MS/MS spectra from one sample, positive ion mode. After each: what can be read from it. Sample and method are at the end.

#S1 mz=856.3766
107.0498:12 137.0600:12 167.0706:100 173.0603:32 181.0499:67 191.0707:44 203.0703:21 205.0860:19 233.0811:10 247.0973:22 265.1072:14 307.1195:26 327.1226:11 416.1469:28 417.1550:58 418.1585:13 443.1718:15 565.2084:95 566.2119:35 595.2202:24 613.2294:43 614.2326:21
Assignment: The ion is C44H58NO16+. Estimated probability 0.93. It comes off at 15.1 min.
Peak assignments: 613.2294: C32H37O12+; 595.2202: C32H35O11+; 565.2084: C31H33O10+; 443.1718: C24H27O8+; 416.1469: C32H18N+; 307.1195: C16H19O6+; 247.0973: C14H15O4+; 191.0707: C11H11O3+; 181.0499: C9H9O4+; 173.0603: C11H9O2+; 167.0706: C9H11O3+; 137.0600: C8H9O2+; 107.0498: C7H7O+

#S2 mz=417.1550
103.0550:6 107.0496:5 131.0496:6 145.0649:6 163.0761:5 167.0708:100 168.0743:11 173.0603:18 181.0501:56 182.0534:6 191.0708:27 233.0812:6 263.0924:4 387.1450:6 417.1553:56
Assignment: The ion is C22H25O8+. Class: Furanoid lignans. Estimated probability 1.00. May be an in-source fragment of S1. It comes off at 15.1 min.
Peak assignments: 417.1553: C22H25O8+ (precursor); 387.1450: C21H23O7+; 263.0924: C14H15O5+; 233.0812: C13H13O4+; 191.0708: C11H11O3+; 181.0501: C9H9O4+; 173.0603: C11H9O2+; 167.0708: C9H11O3+; 163.0761: C10H11O2+; 145.0649: C10H9O+; 131.0496: C9H7O+; 107.0496: C7H7O+; 103.0550: C8H7+

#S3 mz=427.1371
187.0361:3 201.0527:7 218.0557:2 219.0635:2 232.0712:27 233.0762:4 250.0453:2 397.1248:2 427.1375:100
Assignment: Likely formula C21H24O8 ([M+Na]+, ion C21H24NaO8+). Estimated probability 0.97. It comes off at 15.1 min.
Peak assignments: 427.1375: C21H24NaO8+ (precursor); 232.0712: C11H13NaO4+•; 219.0635: C10H12NaO4+; 201.0527: C10H10NaO3+
Possible structures for C21H24O8 [M+Na]+ (probability): COc1cc(C(=O)C(CO)Oc2c(OC)cc(C=CCO)cc2OC)ccc1O, p=0.43; Nitidanin, COc1cc(C2Oc3cc(C=CCO)cc(OC)c3OC2CO)cc(OC)c1O, p=0.09; COc1cc(C=CCO)cc(OC)c1OC(CO)C(O)c1ccc2c(c1)OCO2 (in silico), p=0.03; none of these, p=0.45

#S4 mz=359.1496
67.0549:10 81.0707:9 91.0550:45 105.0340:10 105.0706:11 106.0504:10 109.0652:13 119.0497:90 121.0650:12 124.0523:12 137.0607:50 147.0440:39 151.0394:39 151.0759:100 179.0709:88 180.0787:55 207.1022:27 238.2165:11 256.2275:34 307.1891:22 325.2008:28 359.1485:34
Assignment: The ion is C20H23O6+. Estimated probability 1.00. It comes off at 15.0 min.
Peak assignments: 359.1485: C20H23O6+ (precursor); 207.1022: C12H15O3+; 180.0787: C10H12O3+•; 179.0709: C10H11O3+; 151.0759: C9H11O2+; 151.0394: C8H7O3+; 147.0440: C9H7O2+; 137.0607: C8H9O2+; 124.0523: C7H8O2+•; 121.0650: C8H9O+; 119.0497: C8H7O+; 109.0652: C7H9O+; 105.0706: C8H9+; 105.0340: C7H5O+; 91.0550: C7H7+; 81.0707: C6H9+; 67.0549: C5H7+

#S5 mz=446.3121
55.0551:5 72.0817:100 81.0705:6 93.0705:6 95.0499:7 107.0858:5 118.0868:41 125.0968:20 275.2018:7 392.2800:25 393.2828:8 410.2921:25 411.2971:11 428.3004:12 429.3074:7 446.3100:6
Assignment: Likely formula C23H43NO7 ([M+H]+, ion C23H44NO7+). Estimated probability 0.79. It comes off at 15.0 min.
Peak assignments: 446.3100: C23H44NO7+ (precursor); 410.2921: C23H40NO5+; 125.0968: C8H13O+; 118.0868: C5H12NO2+; 107.0858: C8H11+; 95.0499: C6H7O+; 93.0705: C7H9+; 81.0705: C6H9+; 72.0817: C4H10N+; 55.0551: C4H7+

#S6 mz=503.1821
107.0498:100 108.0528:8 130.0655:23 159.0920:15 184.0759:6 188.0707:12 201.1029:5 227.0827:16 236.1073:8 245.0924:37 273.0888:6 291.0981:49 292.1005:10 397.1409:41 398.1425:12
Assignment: Likely formula C28H26N2O7 ([M+H]+, ion C28H27N2O7+). Class: Carboxylic acids and derivatives. Estimated probability 0.97. It comes off at 15.0 min.
Peak assignments: 397.1409: C21H21N2O6+; 273.0888: C14H13N2O4+; 227.0827: C13H11N2O2+; 201.1029: C12H13N2O+; 188.0707: C11H10NO2+; 184.0759: C12H10NO+; 159.0920: C10H11N2+; 130.0655: C9H8N+; 107.0498: C7H7O+

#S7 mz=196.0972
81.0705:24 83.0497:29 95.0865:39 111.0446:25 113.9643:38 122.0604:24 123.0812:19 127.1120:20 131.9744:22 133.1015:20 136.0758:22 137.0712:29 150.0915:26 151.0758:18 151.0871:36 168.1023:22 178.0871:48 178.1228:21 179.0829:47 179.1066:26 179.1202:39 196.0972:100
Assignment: The ion is C10H14NO3+. This ion alone may not settle the call. Estimated probability 0.94. It comes off at 15.0 min.
Peak assignments: 196.0972: C10H14NO3+ (precursor); 178.0871: C10H12NO2+; 168.1023: C9H14NO2+; 151.0758: C9H11O2+; 150.0915: C9H12NO+; 123.0812: C8H11O+; 111.0446: C6H7O2+; 95.0865: C7H11+; 83.0497: C5H7O+; 81.0705: C6H9+

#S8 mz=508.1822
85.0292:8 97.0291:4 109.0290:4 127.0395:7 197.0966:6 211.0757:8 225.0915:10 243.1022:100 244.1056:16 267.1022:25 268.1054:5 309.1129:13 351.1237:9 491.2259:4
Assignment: Likely formula C24H26O11 ([M+NH4]+, ion C24H30NO11+). Estimated probability 1.00. It comes off at 15.2 min.
Peak assignments: 351.1237: C21H19O5+; 309.1129: C19H17O4+; 267.1022: C17H15O3+; 243.1022: C15H15O3+; 225.0915: C15H13O2+; 211.0757: C14H11O2+; 197.0966: C14H13O+; 127.0395: C6H7O3+; 109.0290: C6H5O2+; 97.0291: C5H5O2+; 85.0292: C4H5O2+

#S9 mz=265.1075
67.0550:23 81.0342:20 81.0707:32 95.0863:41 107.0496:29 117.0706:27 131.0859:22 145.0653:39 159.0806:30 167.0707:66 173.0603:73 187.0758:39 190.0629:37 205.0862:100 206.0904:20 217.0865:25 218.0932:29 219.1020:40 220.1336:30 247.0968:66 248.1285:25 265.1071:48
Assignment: The ion is C14H17O5+. Estimated probability 0.99. It comes off at 15.1 min.
Peak assignments: 265.1071: C14H17O5+ (precursor); 219.1020: C13H15O3+; 217.0865: C13H13O3+; 205.0862: C12H13O3+; 190.0629: C11H10O3+•; 187.0758: C12H11O2+; 173.0603: C11H9O2+; 167.0707: C9H11O3+; 159.0806: C11H11O+; 145.0653: C10H9O+; 131.0859: C10H11+; 117.0706: C9H9+; 107.0496: C7H7O+; 95.0863: C7H11+; 81.0707: C6H9+; 81.0342: C5H5O+; 67.0550: C5H7+
Possible structures (probability): COc1cc(C2OCC3C(O)OCC23)cc(OC)c1O as [M+H-H2O]+, p=0.37; COC(=O)C=CC=Cc1cc(OC)c(O)c(OC)c1 as [M+H]+, p=0.03; none of these, p=0.60

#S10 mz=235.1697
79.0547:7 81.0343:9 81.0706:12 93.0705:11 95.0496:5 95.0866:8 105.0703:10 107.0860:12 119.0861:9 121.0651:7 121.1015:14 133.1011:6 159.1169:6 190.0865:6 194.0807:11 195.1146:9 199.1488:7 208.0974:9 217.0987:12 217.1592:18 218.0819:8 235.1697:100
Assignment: The ion is C15H23O2+. Estimated probability 1.00. It comes off at 15.1 min.
Peak assignments: 235.1697: C15H23O2+ (precursor); 217.1592: C15H21O+; 199.1488: C15H19+; 159.1169: C12H15+; 133.1011: C10H13+; 121.1015: C9H13+; 121.0651: C8H9O+; 119.0861: C9H11+; 107.0860: C8H11+; 105.0703: C8H9+; 95.0866: C7H11+; 95.0496: C6H7O+; 93.0705: C7H9+; 81.0706: C6H9+; 81.0343: C5H5O+; 79.0547: C6H7+

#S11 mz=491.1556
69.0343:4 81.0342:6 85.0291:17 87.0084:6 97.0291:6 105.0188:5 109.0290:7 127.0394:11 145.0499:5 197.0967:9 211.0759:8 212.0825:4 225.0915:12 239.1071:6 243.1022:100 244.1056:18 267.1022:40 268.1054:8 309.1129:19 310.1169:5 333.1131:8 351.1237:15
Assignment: Likely formula C24H26O11 ([M+H]+, ion C24H27O11+). Estimated probability 1.00. It comes off at 15.2 min.
Peak assignments: 351.1237: C21H19O5+; 333.1131: C21H17O4+; 267.1022: C17H15O3+; 243.1022: C15H15O3+; 239.1071: C16H15O2+; 225.0915: C15H13O2+; 211.0759: C14H11O2+; 197.0967: C14H13O+; 145.0499: C6H9O4+; 127.0394: C6H7O3+; 109.0290: C6H5O2+; 105.0188: C3H5O4+; 97.0291: C5H5O2+; 87.0084: C3H3O3+; 85.0291: C4H5O2+; 81.0342: C5H5O+; 69.0343: C4H5O+

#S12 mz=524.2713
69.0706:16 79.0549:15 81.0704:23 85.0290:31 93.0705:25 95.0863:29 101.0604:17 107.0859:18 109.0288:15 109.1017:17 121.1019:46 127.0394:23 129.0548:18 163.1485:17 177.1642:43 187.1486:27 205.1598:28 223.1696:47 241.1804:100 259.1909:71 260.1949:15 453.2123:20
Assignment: Likely formula C23H38O12 ([M+NH4]+, ion C23H42NO12+). Estimated probability 0.97. It comes off at 15.1 min.
Peak assignments: 259.1909: C14H27O4+; 241.1804: C14H25O3+; 223.1696: C14H23O2+; 205.1598: C14H21O+; 187.1486: C14H19+; 177.1642: C13H21+; 163.1485: C12H19+; 129.0548: C6H9O3+; 127.0394: C6H7O3+; 121.1019: C9H13+; 109.1017: C8H13+; 109.0288: C6H5O2+; 107.0859: C8H11+; 101.0604: C5H9O2+; 95.0863: C7H11+; 93.0705: C7H9+; 85.0290: C4H5O2+; 81.0704: C6H9+; 79.0549: C6H7+; 69.0706: C5H9+

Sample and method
Species: Cyrtopodium glutiniferum
Instrument: Q Exactive Plus
Preparation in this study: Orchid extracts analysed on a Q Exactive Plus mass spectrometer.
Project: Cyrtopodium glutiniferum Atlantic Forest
